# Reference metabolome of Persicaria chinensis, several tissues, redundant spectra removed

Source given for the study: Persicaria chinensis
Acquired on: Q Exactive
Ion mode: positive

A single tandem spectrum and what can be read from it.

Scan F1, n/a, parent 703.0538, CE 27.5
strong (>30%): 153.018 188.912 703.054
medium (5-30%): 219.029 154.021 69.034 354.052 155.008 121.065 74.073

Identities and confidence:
F1 (703.0538): Not annotated.
